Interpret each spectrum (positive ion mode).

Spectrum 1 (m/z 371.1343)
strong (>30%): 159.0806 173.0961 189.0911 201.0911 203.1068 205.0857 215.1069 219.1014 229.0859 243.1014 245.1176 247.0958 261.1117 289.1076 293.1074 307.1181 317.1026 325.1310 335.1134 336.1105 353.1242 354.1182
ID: Ion C17H23O9+, likely [M+H]+ of C17H22O9; structure open. RT = 3.5 min.
Fragment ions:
  353.1242 = C17H21O8+ (H2O lost)
  335.1134 = C17H19O7+ (2 H2O lost)
  317.1026 = C17H17O6+ (3 H2O lost)
  307.1181 = C16H19O6+ (CH2O2 + H2O lost)
  289.1076 = C16H17O5+ (CH6O4 lost)
  261.1117 = C15H17O4+ (C2H6O5 lost)
  247.0958 = C14H15O4+ (C3H8O5 lost)
  245.1176 = C15H17O3+ (C2H6O6 lost)
  243.1014 = C15H15O3+ (C2H8O6 lost)
  229.0859 = C14H13O3+ (C3H10O6 lost)
  219.1014 = C13H15O3+ (C4H8O6 lost)
  215.1069 = C14H15O2+ (C3H8O7 lost)
  205.0857 = C12H13O3+ (C5H10O6 lost)
  203.1068 = C13H15O2+ (C4H8O7 lost)
  201.0911 = C13H13O2+ (C4H10O7 lost)
  189.0911 = C12H13O2+ (C5H10O7 lost)
  173.0961 = C12H13O+ (C5H10O8 lost)
  159.0806 = C11H11O+

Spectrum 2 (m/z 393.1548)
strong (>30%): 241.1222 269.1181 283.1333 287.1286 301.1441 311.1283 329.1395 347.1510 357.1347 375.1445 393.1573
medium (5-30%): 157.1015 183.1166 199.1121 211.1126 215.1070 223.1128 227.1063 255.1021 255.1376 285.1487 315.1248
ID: Not annotated. RT = 4.8 min

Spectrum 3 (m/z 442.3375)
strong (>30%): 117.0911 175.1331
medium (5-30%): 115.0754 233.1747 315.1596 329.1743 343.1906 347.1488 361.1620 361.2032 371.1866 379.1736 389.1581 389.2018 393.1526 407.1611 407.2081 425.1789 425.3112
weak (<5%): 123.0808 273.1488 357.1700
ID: Composition C21H48NO8+; not identified further. Another ion of the same compound would help confirm this. RT = 7.1 min.
Fragment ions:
  425.3112 = C21H45O8+ (NH3 lost)
  233.1747 = C12H25O4+
  175.1331 = C9H19O3+
  123.0808 = C8H11O+
  117.0911 = C6H13O2+
  115.0754 = C6H11O2+

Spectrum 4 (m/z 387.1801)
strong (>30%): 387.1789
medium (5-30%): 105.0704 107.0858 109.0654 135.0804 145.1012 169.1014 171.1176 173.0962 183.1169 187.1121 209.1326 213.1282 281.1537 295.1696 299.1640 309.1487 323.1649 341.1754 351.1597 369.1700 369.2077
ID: Composition C22H27O6+; not identified further. RT = 7.6 min.
Fragment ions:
  387.1789 = C22H27O6+ (precursor)
  369.1700 = C22H25O5+ (H2O lost)
  351.1597 = C22H23O4+ (2 H2O lost)
  341.1754 = C21H25O4+ (CH2O2 lost)
  323.1649 = C21H23O3+ (CH2O2 + H2O lost)
  309.1487 = C20H21O3+ (C2H6O3 lost)
  299.1640 = C19H23O3+ (C3H4O3 lost)
  295.1696 = C20H23O2+ (C2H4O4 lost)
  281.1537 = C19H21O2+ (C3H6O4 lost)
  213.1282 = C15H17O+ (C7H10O5 lost)
  209.1326 = C16H17+ (C6H10O6 lost)
  187.1121 = C13H15O+
  183.1169 = C14H15+
  173.0962 = C12H13O+
  171.1176 = C13H15+
  169.1014 = C13H13+
  145.1012 = C11H13+
  135.0804 = C9H11O+
  109.0654 = C7H9O+
  107.0858 = C8H11+
  105.0704 = C8H9+

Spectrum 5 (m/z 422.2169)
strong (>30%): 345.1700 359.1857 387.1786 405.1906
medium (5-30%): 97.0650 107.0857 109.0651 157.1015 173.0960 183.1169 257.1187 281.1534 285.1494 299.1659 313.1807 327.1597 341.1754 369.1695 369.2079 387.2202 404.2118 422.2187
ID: Ion C22H32NO7+, likely [M+NH4]+ of C22H28O7; structure open. RT = 7.8 min.
Fragment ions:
  422.2187 = C22H32NO7+ (precursor)
  405.1906 = C22H29O7+ (NH3 lost)
  369.1695 = C22H25O5+ (2 H2O + NH3 lost)
  359.1857 = C21H27O5+ (CH5NO2 lost)
  345.1700 = C20H25O5+ (C2H7NO2 lost)
  341.1754 = C21H25O4+ (CH7NO3 lost)
  327.1597 = C20H23O4+ (C2H9NO3 lost)
  313.1807 = C20H25O3+ (C2H7NO4 lost)
  285.1494 = C18H21O3+ (C4H11NO4 lost)
  281.1534 = C19H21O2+ (C3H11NO5 lost)
  183.1169 = C14H15+
  173.0960 = C12H13O+
  157.1015 = C12H13+
  109.0651 = C7H9O+
  107.0857 = C8H11+
  97.0650 = C6H9O+

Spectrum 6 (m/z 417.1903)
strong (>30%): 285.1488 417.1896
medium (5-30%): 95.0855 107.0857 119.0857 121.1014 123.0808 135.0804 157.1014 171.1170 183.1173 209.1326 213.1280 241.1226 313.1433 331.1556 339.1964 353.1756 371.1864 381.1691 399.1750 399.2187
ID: Composition C23H29O7+; not identified further. RT = 8.0 min.
Fragment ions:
  417.1896 = C23H29O7+ (precursor)
  381.1691 = C23H25O5+ (2 H2O lost)
  371.1864 = C22H27O5+ (CH2O2 lost)
  353.1756 = C22H25O4+ (CH2O2 + H2O lost)
  339.1964 = C22H27O3+ (CH2O4 lost)
  313.1433 = C19H21O4+ (C4H8O3 lost)
  285.1488 = C18H21O3+ (C5H8O4 lost)
  241.1226 = C16H17O2+ (C7H12O5 lost)
  213.1280 = C15H17O+
  209.1326 = C16H17+
  183.1173 = C14H15+
  171.1170 = C13H15+
  157.1014 = C12H13+
  135.0804 = C9H11O+
  123.0808 = C8H11O+
  121.1014 = C9H13+
  119.0857 = C9H11+
  107.0857 = C8H11+
  95.0855 = C7H11+

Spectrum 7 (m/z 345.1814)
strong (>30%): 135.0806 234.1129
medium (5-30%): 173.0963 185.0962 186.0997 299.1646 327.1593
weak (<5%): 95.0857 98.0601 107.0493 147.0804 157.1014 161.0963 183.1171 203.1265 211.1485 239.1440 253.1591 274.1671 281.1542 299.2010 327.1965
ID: Composition C19H25N2O4+; not identified further. RT = 8.2 min.
Fragment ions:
  234.1129 = C13H16NO3+ (C6H9NO lost)
  185.0962 = C13H13O+ (C6H12N2O3 lost)
  173.0963 = C12H13O+ (C7H12N2O3 lost)
  161.0963 = C11H13O+ (C8H12N2O3 lost)
  135.0806 = C9H11O+
  107.0493 = C7H7O+

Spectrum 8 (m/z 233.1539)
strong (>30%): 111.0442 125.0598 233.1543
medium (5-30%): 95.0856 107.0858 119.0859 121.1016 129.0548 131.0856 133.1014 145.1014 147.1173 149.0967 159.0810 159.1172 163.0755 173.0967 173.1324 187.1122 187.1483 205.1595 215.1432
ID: Composition C15H21O2+; not identified further. RT = 10.0 min.
Fragment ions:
  233.1543 = C15H21O2+ (precursor)
  215.1432 = C15H19O+ (H2O lost)
  205.1595 = C14H21O+ (CO lost)
  187.1483 = C14H19+ (CH2O2 lost)
  187.1122 = C13H15O+ (C2H6O lost)
  173.1324 = C13H17+ (C2H4O2 lost)
  173.0967 = C12H13O+ (C3H8O lost)
  163.0755 = C10H11O2+ (C5H10 lost)
  159.1172 = C12H15+ (C3H6O2 lost)
  159.0810 = C11H11O+ (C4H10O lost)
  149.0967 = C10H13O+ (C5H8O lost)
  147.1173 = C11H15+ (C4H6O2 lost)
  145.1014 = C11H13+ (C4H8O2 lost)
  133.1014 = C10H13+ (C5H8O2 lost)
  131.0856 = C10H11+ (C5H10O2 lost)
  125.0598 = C7H9O2+ (C8H12 lost)
  121.1016 = C9H13+ (C6H8O2 lost)
  119.0859 = C9H11+ (C6H10O2 lost)
  111.0442 = C6H7O2+ (C9H14 lost)
  107.0858 = C8H11+ (C7H10O2 lost)
  95.0856 = C7H11+ (C8H10O2 lost)

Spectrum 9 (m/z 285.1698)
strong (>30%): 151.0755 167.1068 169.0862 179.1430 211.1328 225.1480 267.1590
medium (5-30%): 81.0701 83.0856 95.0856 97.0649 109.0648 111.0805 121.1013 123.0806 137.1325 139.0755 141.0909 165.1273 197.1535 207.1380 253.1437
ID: Composition C15H25O5+; not identified further. RT = 10.0 min.
Fragment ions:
  267.1590 = C15H23O4+ (H2O lost)
  253.1437 = C14H21O4+ (CH4O lost)
  225.1480 = C13H21O3+ (C2H4O2 lost)
  211.1328 = C12H19O3+ (C3H6O2 lost)
  207.1380 = C13H19O2+ (C2H6O3 lost)
  197.1535 = C12H21O2+ (C3H4O3 lost)
  179.1430 = C12H19O+ (C3H6O4 lost)
  169.0862 = C9H13O3+ (C6H12O2 lost)
  167.1068 = C10H15O2+ (C5H10O3 lost)
  165.1273 = C11H17O+ (C4H8O4 lost)
  151.0755 = C9H11O2+ (C6H14O3 lost)
  141.0909 = C8H13O2+ (C7H12O3 lost)
  139.0755 = C8H11O2+ (C7H14O3 lost)
  137.1325 = C10H17+ (C5H8O5 lost)
  123.0806 = C8H11O+ (C7H14O4 lost)
  121.1013 = C9H13+ (C6H12O5 lost)
  111.0805 = C7H11O+ (C8H14O4 lost)
  109.0648 = C7H9O+ (C8H16O4 lost)
  97.0649 = C6H9O+ (C9H16O4 lost)
  95.0856 = C7H11+ (C8H14O5 lost)
  83.0856 = C6H11+
  81.0701 = C6H9+

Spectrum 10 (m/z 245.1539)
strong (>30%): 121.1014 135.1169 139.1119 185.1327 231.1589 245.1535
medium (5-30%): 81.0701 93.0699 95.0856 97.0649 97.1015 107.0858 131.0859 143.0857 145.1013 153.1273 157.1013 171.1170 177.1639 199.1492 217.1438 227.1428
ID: Composition C16H21O2+; not identified further. RT = 10.2 min.
Fragment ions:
  245.1535 = C16H21O2+ (precursor)
  227.1428 = C16H19O+ (H2O lost)
  199.1492 = C15H19+ (CH2O2 lost)
  185.1327 = C14H17+ (C2H4O2 lost)
  171.1170 = C13H15+ (C3H6O2 lost)
  157.1013 = C12H13+ (C4H8O2 lost)
  153.1273 = C10H17O+ (C6H4O lost)
  145.1013 = C11H13+ (C5H8O2 lost)
  143.0857 = C11H11+ (C5H10O2 lost)
  139.1119 = C9H15O+ (C7H6O lost)
  135.1169 = C10H15+ (C6H6O2 lost)
  131.0859 = C10H11+ (C6H10O2 lost)
  121.1014 = C9H13+ (C7H8O2 lost)
  107.0858 = C8H11+ (C8H10O2 lost)
  97.1015 = C7H13+ (C9H8O2 lost)
  97.0649 = C6H9O+ (C10H12O lost)
  95.0856 = C7H11+ (C9H10O2 lost)
  93.0699 = C7H9+ (C9H12O2 lost)
  81.0701 = C6H9+ (C10H12O2 lost)

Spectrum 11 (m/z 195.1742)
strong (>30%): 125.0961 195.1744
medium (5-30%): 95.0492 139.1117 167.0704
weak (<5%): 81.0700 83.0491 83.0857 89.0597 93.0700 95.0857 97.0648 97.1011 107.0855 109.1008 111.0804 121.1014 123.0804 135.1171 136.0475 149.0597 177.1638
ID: Ion C13H23O+, likely [M+H]+ of C13H22O; structure open. RT = 10.3 min.
Fragment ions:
  195.1744 = C13H23O+ (precursor)
  177.1638 = C13H21+ (H2O lost)
  139.1117 = C9H15O+ (C4H8 lost)
  135.1171 = C10H15+ (C3H8O lost)
  125.0961 = C8H13O+ (C5H10 lost)
  123.0804 = C8H11O+ (C5H12 lost)
  121.1014 = C9H13+ (C4H10O lost)
  111.0804 = C7H11O+ (C6H12 lost)
  109.1008 = C8H13+ (C5H10O lost)
  107.0855 = C8H11+ (C5H12O lost)
  97.1011 = C7H13+ (C6H10O lost)
  97.0648 = C6H9O+ (C7H14 lost)
  95.0857 = C7H11+ (C6H12O lost)
  95.0492 = C6H7O+ (C7H16 lost)
  93.0700 = C7H9+ (C6H14O lost)
  83.0857 = C6H11+ (C7H12O lost)
  83.0491 = C5H7O+ (C8H16 lost)
  81.0700 = C6H9+ (C7H14O lost)

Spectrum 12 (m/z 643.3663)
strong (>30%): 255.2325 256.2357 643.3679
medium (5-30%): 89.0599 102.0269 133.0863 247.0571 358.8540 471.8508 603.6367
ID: Ion C31H56NaO12+, likely [M+Na]+ of C31H56O12; structure open. Likely class: Saccharolipids. Another ion of the same compound would help confirm this. RT = 11.0 min.
Fragment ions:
  643.3679 = C31H56NaO12+ (precursor)
  255.2325 = C16H31O2+
  133.0863 = C6H13O3+
  89.0599 = C4H9O2+

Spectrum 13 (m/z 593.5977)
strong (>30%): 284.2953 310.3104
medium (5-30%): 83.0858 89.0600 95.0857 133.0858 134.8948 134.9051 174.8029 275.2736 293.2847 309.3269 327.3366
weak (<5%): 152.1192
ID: Ion C38H77N2O2+, likely [M+H]+ of C38H76N2O2; structure open. RT = 11.8 min.
Fragment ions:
  327.3366 = C20H43N2O+
  310.3104 = C20H40NO+
  309.3269 = C20H41N2+
  293.2847 = C20H37O+
  284.2953 = C18H38NO+
  275.2736 = C20H35+
  95.0857 = C7H11+
  83.0858 = C6H11+

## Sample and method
Source given for the study: environmental samples
Acquired on: Q Exactive
Material: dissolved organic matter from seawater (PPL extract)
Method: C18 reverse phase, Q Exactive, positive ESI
Extract: solid phase extraction (PPL), methanol
Data set: Lab ETNP 2017 and 2018
